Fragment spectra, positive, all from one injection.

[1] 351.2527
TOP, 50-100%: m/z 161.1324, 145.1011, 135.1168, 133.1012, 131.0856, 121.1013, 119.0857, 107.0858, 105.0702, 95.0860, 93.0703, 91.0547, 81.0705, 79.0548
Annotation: Likely formula C21H34O4 ([M+H]+, ion C21H35O4+). RT 9.6 min.
Assigned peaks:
  m/z 79.0548 C6H7+
  m/z 81.0705 C6H9+
  m/z 91.0547 C7H7+
  m/z 93.0703 C7H9+
  m/z 95.0860 C7H11+
  m/z 105.0702 C8H9+
  m/z 107.0858 C8H11+
  m/z 119.0857 C9H11+
  m/z 121.1013 C9H13+
  m/z 131.0856 C10H11+
  m/z 133.1012 C10H13+
  m/z 135.1168 C10H15+
  m/z 145.1011 C11H13+
  m/z 161.1324 C12H17+

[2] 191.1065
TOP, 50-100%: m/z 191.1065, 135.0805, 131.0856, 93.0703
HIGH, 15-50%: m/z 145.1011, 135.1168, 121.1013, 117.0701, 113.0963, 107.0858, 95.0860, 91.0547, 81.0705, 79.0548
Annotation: The ion is C12H15O2+. RT 9.6 min.
Assigned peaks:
  m/z 79.0548 C6H7+
  m/z 81.0705 C6H9+
  m/z 91.0547 C7H7+
  m/z 93.0703 C7H9+ (loss of C5H6O2)
  m/z 95.0860 C7H11+ (loss of C5H4O2)
  m/z 107.0858 C8H11+ (loss of C4H4O2)
  m/z 117.0701 C9H9+ (loss of C3H6O2)
  m/z 121.1013 C9H13+ (loss of C3H2O2)
  m/z 131.0856 C10H11+ (loss of C2H4O2)
  m/z 135.0805 C9H11O+ (loss of C3H4O)
  m/z 135.1168 C10H15+ (loss of C2O2)
  m/z 145.1011 C11H13+ (loss of CH2O2)
  m/z 191.1065 C12H15O2+ (precursor)

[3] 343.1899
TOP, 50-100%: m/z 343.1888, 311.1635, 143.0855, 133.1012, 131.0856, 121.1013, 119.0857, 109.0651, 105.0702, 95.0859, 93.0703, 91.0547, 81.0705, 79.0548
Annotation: The ion is C21H27O4+. RT 9.6 min.
Assigned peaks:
  m/z 79.0548 C6H7+
  m/z 81.0705 C6H9+
  m/z 91.0547 C7H7+
  m/z 93.0703 C7H9+
  m/z 95.0859 C7H11+
  m/z 105.0702 C8H9+
  m/z 109.0651 C7H9O+
  m/z 119.0857 C9H11+
  m/z 121.1013 C9H13+
  m/z 131.0856 C10H11+
  m/z 133.1012 C10H13+
  m/z 143.0855 C11H11+
  m/z 311.1635 C20H23O3+ (loss of CH4O)
  m/z 343.1888 C21H27O4+ (precursor)

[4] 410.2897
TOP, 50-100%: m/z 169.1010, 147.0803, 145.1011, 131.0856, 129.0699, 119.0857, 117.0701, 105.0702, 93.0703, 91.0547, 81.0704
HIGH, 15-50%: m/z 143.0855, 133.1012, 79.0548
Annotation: The ion is C23H40NO5+. RT 9.6 min.
Assigned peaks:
  m/z 79.0548 C6H7+
  m/z 81.0704 C6H9+
  m/z 91.0547 C7H7+
  m/z 93.0703 C7H9+
  m/z 105.0702 C8H9+
  m/z 117.0701 C9H9+
  m/z 119.0857 C9H11+
  m/z 129.0699 C10H9+
  m/z 131.0856 C10H11+
  m/z 133.1012 C10H13+
  m/z 143.0855 C11H11+
  m/z 145.1011 C11H13+
  m/z 147.0803 C10H11O+
  m/z 169.1010 C13H13+

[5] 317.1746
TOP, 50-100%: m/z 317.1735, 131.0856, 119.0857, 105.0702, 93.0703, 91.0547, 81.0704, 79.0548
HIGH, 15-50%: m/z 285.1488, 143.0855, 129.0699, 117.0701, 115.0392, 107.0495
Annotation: The ion is C19H25O4+. RT 9.6 min.
Assigned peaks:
  m/z 79.0548 C6H7+
  m/z 81.0704 C6H9+
  m/z 91.0547 C7H7+
  m/z 93.0703 C7H9+
  m/z 105.0702 C8H9+
  m/z 107.0495 C7H7O+
  m/z 115.0392 C5H7O3+
  m/z 117.0701 C9H9+
  m/z 119.0857 C9H11+
  m/z 129.0699 C10H9+
  m/z 131.0856 C10H11+
  m/z 143.0855 C11H11+
  m/z 285.1488 C18H21O3+ (loss of CH4O)
  m/z 317.1735 C19H25O4+ (precursor)

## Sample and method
Source given for the study: environmental samples
Acquired on: Q Exactive
Study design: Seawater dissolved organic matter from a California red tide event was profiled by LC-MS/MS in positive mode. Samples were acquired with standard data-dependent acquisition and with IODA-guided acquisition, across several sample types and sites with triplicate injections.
Method: IODA acquisition, positive mode
Material: seawater dissolved organic matter
Study: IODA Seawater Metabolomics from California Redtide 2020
